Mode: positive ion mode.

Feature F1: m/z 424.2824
Mz 155.010 Int 10 C3H8O5P+
Mz 168.865 Int 2
Mz 237.111 Int 4
Mz 252.268 Int 100 C17H34N+ (loss of C3H9O6P)
Mz 253.272 Int 24
Mz 254.279 Int 3
Mz 270.279 Int 28 C17H36NO+ (loss of C3H7O5P)
Mz 271.283 Int 7
Mz 350.246 Int 7 C17H37NO4P+ (loss of C3H6O2)
Mz 406.271 Int 7 C20H41NO5P+ (loss of H2O)
Mz 424.283 Int 7 C20H43NO6P+ precursor
Result: Level 3: related to LPE O-16:1, with -CH2 (-14.0157 Da). Likely C20H42NO6P, observed as [M+H]+. Suggests one CH2 fewer (demethylated form or lower homolog). The link is tentative. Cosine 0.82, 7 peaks. RT 373 s.

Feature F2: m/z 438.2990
Mz 126.031 Int 11 C2H9NO3P+
Mz 133.102 Int 9 C10H13+
Mz 161.133 Int 5 C12H17+
Mz 164.050 Int 11
Mz 165.031 Int 10 C5H10O4P+
Mz 182.057 Int 100 C5H13NO4P+
Mz 257.246 Int 6 C16H33O2+ (loss of C5H12NO4P)
Mz 313.272 Int 39 C19H37O3+ (loss of C2H8NO3P)
Mz 314.281 Int 9
Mz 397.207 Int 5
Result: Likely formula C21H44NO6P ([M+H]+, ion C21H45NO6P+). RT 382 s.

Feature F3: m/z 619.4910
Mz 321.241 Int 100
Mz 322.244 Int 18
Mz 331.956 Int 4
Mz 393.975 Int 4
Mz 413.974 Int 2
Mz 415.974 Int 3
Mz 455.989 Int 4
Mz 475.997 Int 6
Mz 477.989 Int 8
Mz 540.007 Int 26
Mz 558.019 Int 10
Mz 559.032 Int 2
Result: The ion is C36H68NaO6+. RT 434 s.

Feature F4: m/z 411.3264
Mz 95.085 Int 2 C7H11+
Mz 105.071 Int 2 C8H9+
Mz 109.101 Int 3 C8H13+
Mz 119.086 Int 2 C9H11+
Mz 133.101 Int 2 C10H13+
Mz 147.117 Int 4 C11H15+
Mz 149.133 Int 2 C11H17+
Mz 161.133 Int 2 C12H17+
Mz 175.112 Int 4 C12H15O+
Mz 177.163 Int 2 C13H21+
Mz 189.128 Int 5 C13H17O+
Mz 189.165 Int 4 C14H21+
Mz 203.143 Int 23 C14H19O+
Mz 204.147 Int 4
Mz 217.159 Int 19 C15H21O+ (loss of C13H22O)
Mz 218.162 Int 2
Mz 368.274 Int 3
Mz 411.326 Int 100 C28H43O2+ precursor
Result: The ion is C28H43O2+. RT 444 s.

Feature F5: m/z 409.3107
Mz 107.084 Int 2
Mz 109.101 Int 2 C8H13+
Mz 135.119 Int 2
Mz 145.102 Int 2 C11H13+
Mz 149.133 Int 2 C11H17+
Mz 161.134 Int 3 C12H17+
Mz 175.112 Int 4 C12H15O+
Mz 177.128 Int 2 C12H17O+
Mz 189.128 Int 3 C13H17O+
Mz 189.161 Int 2
Mz 201.163 Int 2 C15H21+
Mz 203.144 Int 16 C14H19O+
Mz 205.159 Int 2 C14H21O+
Mz 217.160 Int 11 C15H21O+ (loss of C13H20O)
Mz 218.162 Int 2
Mz 237.112 Int 3
Mz 243.175 Int 2 C17H23O+ (loss of C11H18O)
Mz 409.311 Int 100 C28H41O2+ precursor
Result: Likely formula C28H40O2 ([M+H]+, ion C28H41O2+). RT 457 s.
Chance of each structure for C28H40O2 [M+H]+: CC1CC(=O)CC2(C)C1CCC1(C)C2CC=C2C3=C(CCC(C)(C)C3=O)CCC21C, p=0.25; CC1(C)CC(=O)C2=C(C1)C1=CCC3C(C)(CCC4C(C)(C)C(=O)CCC43C)C1CC2, p=0.13; not listed, p=0.62

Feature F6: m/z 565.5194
Mz 83.086 Int 15 C6H11+
Mz 95.086 Int 18 C7H11+
Mz 97.101 Int 18 C7H13+
Mz 109.101 Int 16 C8H13+
Mz 111.116 Int 12 C8H15+
Mz 121.102 Int 23 C9H13+
Mz 125.096 Int 17 C8H13O+
Mz 135.116 Int 34 C10H15+
Mz 139.112 Int 20 C9H15O+
Mz 149.133 Int 28 C11H17+
Mz 153.128 Int 16 C10H17O+
Mz 163.149 Int 19 C12H19+
Mz 177.164 Int 19 C13H21+
Mz 247.243 Int 51 C18H31+
Mz 265.253 Int 100 C18H33O+
Mz 266.257 Int 22
Mz 283.265 Int 13 C18H35O2+
Mz 529.502 Int 12 C36H65O2+ (loss of 2 H2O)
Result: The ion is C36H69O4+. Likely class: Fatty Acyls. RT 507 s.

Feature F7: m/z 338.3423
Mz 69.071 Int 37 C5H9+
Mz 83.086 Int 75 C6H11+
Mz 95.086 Int 71 C7H11+
Mz 97.064 Int 41 C6H9O+
Mz 97.101 Int 100 C7H13+
Mz 100.076 Int 37 C5H10NO+
Mz 107.084 Int 30
Mz 109.102 Int 69 C8H13+
Mz 111.080 Int 35 C7H11O+
Mz 111.118 Int 42 C8H15+
Mz 114.092 Int 51 C6H12NO+
Mz 121.101 Int 46 C9H13+
Mz 125.097 Int 44 C8H13O+
Mz 135.116 Int 72 C10H15+
Mz 149.132 Int 43 C11H17+ (loss of C11H27NO)
Mz 163.148 Int 33 C12H19+ (loss of C10H25NO)
Mz 303.305 Int 32 C22H39+ (loss of H2O + NH3)
Mz 338.341 Int 51 C22H44NO+ precursor
Result: The ion is C22H44NO+. Likely class: Fatty Acyls. RT 543 s.

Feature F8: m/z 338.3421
Mz 69.070 Int 46 C5H9+
Mz 83.086 Int 100 C6H11+
Mz 93.070 Int 47 C7H9+
Mz 95.086 Int 74 C7H11+
Mz 97.065 Int 54 C6H9O+
Mz 97.101 Int 100 C7H13+
Mz 100.076 Int 43 C5H10NO+
Mz 107.086 Int 63 C8H11+
Mz 109.102 Int 45 C8H13+
Mz 111.081 Int 55 C7H11O+
Mz 111.117 Int 40 C8H15+
Mz 114.091 Int 58 C6H12NO+
Mz 121.101 Int 80 C9H13+
Mz 125.096 Int 43 C8H13O+
Mz 128.107 Int 44 C7H14NO+
Mz 135.117 Int 86 C10H15+
Mz 149.132 Int 71 C11H17+ (loss of C11H27NO)
Mz 338.342 Int 73 C22H44NO+ precursor
Result: The ion is C22H44NO+. Likely class: Fatty Acyls. RT 545 s.

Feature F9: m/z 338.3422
Mz 69.071 Int 53 C5H9+
Mz 81.070 Int 39 C6H9+
Mz 83.086 Int 82 C6H11+
Mz 93.070 Int 51 C7H9+
Mz 95.086 Int 79 C7H11+
Mz 97.065 Int 53 C6H9O+
Mz 97.102 Int 100 C7H13+
Mz 100.076 Int 56 C5H10NO+
Mz 107.086 Int 64 C8H11+
Mz 109.101 Int 46 C8H13+
Mz 111.081 Int 50 C7H11O+
Mz 114.092 Int 55 C6H12NO+
Mz 121.101 Int 65 C9H13+
Mz 125.096 Int 35 C8H13O+
Mz 135.117 Int 83 C10H15+
Mz 149.133 Int 67 C11H17+ (loss of C11H27NO)
Mz 163.148 Int 34 C12H19+ (loss of C10H25NO)
Mz 338.342 Int 58 C22H44NO+ precursor
Result: The ion is C22H44NO+. Likely class: Fatty Acyls. RT 548 s.

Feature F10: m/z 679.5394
Mz 95.085 Int 3
Mz 266.289 Int 3
Mz 284.297 Int 3
Mz 308.297 Int 6 C20H38NO+
Mz 326.305 Int 13 C20H40NO2+
Mz 327.311 Int 3
Mz 520.509 Int 5 C34H66NO2+ (loss of C2H10NO5P)
Mz 521.514 Int 2
Mz 536.504 Int 42 C34H66NO3+ (loss of C2H10NO4P)
Mz 537.506 Int 15
Mz 538.520 Int 100 C34H68NO3+ (loss of C2H8NO4P)
Mz 539.521 Int 35
Mz 540.528 Int 6
Result: Lipid PE-Cer 34:0;O3 (C36H75N2O7P, [M+H]+); chains and positions are not fixed. RT 555 s.

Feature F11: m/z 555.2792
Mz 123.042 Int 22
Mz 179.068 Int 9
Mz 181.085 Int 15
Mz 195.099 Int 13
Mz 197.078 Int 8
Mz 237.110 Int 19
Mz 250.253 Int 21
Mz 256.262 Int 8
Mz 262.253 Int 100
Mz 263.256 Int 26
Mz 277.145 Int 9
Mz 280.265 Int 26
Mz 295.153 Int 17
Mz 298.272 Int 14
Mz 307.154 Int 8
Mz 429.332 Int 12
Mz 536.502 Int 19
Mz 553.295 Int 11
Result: Not annotated. RT 598 s.

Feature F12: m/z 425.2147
Mz 123.041 Int 42
Mz 137.057 Int 24
Mz 177.088 Int 18 C9H14NaO2+
Mz 179.067 Int 37
Mz 181.082 Int 14
Mz 193.084 Int 15
Mz 195.098 Int 30
Mz 223.095 Int 16
Mz 235.130 Int 17 C12H20NaO3+ (loss of C8H14O5)
Mz 237.110 Int 100
Mz 251.127 Int 21
Mz 253.103 Int 15
Mz 277.144 Int 14
Mz 295.151 Int 31
Mz 365.193 Int 17 C18H30NaO6+ (loss of C2H4O2)
Mz 423.200 Int 19
Mz 423.233 Int 16
Mz 425.213 Int 30 C20H34NaO8+ precursor
Result: Likely formula C20H34O8 ([M+Na]+, ion C20H34NaO8+). RT 622 s.

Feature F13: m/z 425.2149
Mz 123.042 Int 46
Mz 137.057 Int 14
Mz 163.076 Int 13 C10H11O2+
Mz 177.088 Int 17 C9H14NaO2+
Mz 179.068 Int 33
Mz 179.106 Int 12 C11H15O2+
Mz 181.085 Int 39
Mz 193.083 Int 24
Mz 195.098 Int 28
Mz 209.080 Int 18
Mz 223.093 Int 21 C10H16NaO4+
Mz 235.131 Int 22
Mz 237.110 Int 100
Mz 253.141 Int 14 C12H22NaO4+ (loss of C8H12O4)
Mz 295.154 Int 33
Mz 423.195 Int 15
Mz 423.237 Int 20
Mz 425.214 Int 27 C20H34NaO8+ precursor
Result: Likely formula C20H34O8 ([M+Na]+, ion C20H34NaO8+). RT 654 s.

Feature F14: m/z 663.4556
Mz 123.043 Int 5
Mz 137.057 Int 4
Mz 181.083 Int 4
Mz 209.081 Int 5
Mz 383.142 Int 8 C22H24O4P+
Mz 439.204 Int 37 C26H32O4P+
Mz 440.206 Int 11
Mz 495.268 Int 100 C30H40O4P+ (loss of C12H24)
Mz 496.273 Int 43
Mz 497.271 Int 9
Mz 551.328 Int 77 C34H48O4P+ (loss of C8H16)
Mz 552.332 Int 19
Mz 553.336 Int 5
Mz 607.393 Int 31 C38H56O4P+ (loss of C4H8)
Mz 608.394 Int 17
Mz 661.352 Int 4
Mz 661.523 Int 5
Mz 663.454 Int 13 C42H64O4P+ precursor
Result: Putatively Tris(2,4-di-tert-butylphenyl)phosphate (C42H63O4P, [M+H]+): CC(C)(C)c1ccc(OP(=O)(Oc2ccc(C(C)(C)C)cc2C(C)(C)C)Oc2ccc(C(C)(C)C)cc2C(C)(C)C)c(C(C)(C)C)c1. Belongs to Organic acids and derivatives > Organic phosphoric acids and derivatives. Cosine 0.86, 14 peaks. RT 656 s.

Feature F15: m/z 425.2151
Mz 123.043 Int 54
Mz 177.090 Int 26
Mz 179.069 Int 55
Mz 181.084 Int 24
Mz 193.084 Int 31
Mz 195.099 Int 44
Mz 209.078 Int 19
Mz 223.093 Int 15 C10H16NaO4+
Mz 235.130 Int 24 C12H20NaO3+ (loss of C8H14O5)
Mz 237.110 Int 100
Mz 251.129 Int 18 C14H19O4+ (loss of C6H15NaO4)
Mz 253.140 Int 15 C12H22NaO4+ (loss of C8H12O4)
Mz 293.137 Int 18 C14H22NaO5+ (loss of C6H12O3)
Mz 295.152 Int 44
Mz 365.192 Int 17 C18H30NaO6+ (loss of C2H4O2)
Mz 423.201 Int 16
Mz 423.237 Int 29
Mz 425.216 Int 34 C20H34NaO8+ precursor
Result: Likely formula C20H34O8 ([M+Na]+, ion C20H34NaO8+). RT 716 s.

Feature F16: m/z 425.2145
Mz 123.042 Int 42
Mz 137.058 Int 13
Mz 151.075 Int 18 C9H11O2+
Mz 163.072 Int 12 C8H12NaO2+
Mz 177.088 Int 21 C9H14NaO2+
Mz 179.067 Int 45
Mz 181.084 Int 23
Mz 193.083 Int 18
Mz 195.100 Int 35
Mz 197.078 Int 14
Mz 221.114 Int 13 C11H18NaO3+
Mz 223.095 Int 15
Mz 235.129 Int 22 C12H20NaO3+ (loss of C8H14O5)
Mz 237.110 Int 100
Mz 251.123 Int 12
Mz 253.104 Int 12 C11H18NaO5+ (loss of C9H16O3)
Mz 295.152 Int 33
Mz 423.234 Int 19
Result: Likely formula C20H34O8 ([M+Na]+, ion C20H34NaO8+). RT 718 s.

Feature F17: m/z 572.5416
Mz 121.065 Int 100 C8H9O+
Mz 122.070 Int 6
Mz 123.041 Int 6
Mz 138.093 Int 23
Mz 184.887 Int 10
Mz 193.082 Int 6
Mz 195.101 Int 8
Mz 211.096 Int 5
Mz 216.923 Int 5
Mz 223.093 Int 8
Mz 226.950 Int 6
Mz 237.111 Int 7
Mz 252.879 Int 6
Mz 255.119 Int 5
Mz 269.137 Int 6
Mz 295.156 Int 7
Mz 569.312 Int 7
Mz 572.538 Int 38 C38H70NO2+ precursor
Result: The ion is C38H70NO2+. Likely class: Phenols. RT 729 s.

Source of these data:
Sample origin: Ceratotherium simum simum
Acquired on: maXis
Preparation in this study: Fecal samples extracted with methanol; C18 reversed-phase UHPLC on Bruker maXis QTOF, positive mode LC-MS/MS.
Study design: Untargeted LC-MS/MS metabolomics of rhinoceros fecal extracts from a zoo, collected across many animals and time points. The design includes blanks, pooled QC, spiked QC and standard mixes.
This injection: extract: methanol; material: feces; method: C18 UHPLC, Bruker maXis QTOF, positive mode
Title: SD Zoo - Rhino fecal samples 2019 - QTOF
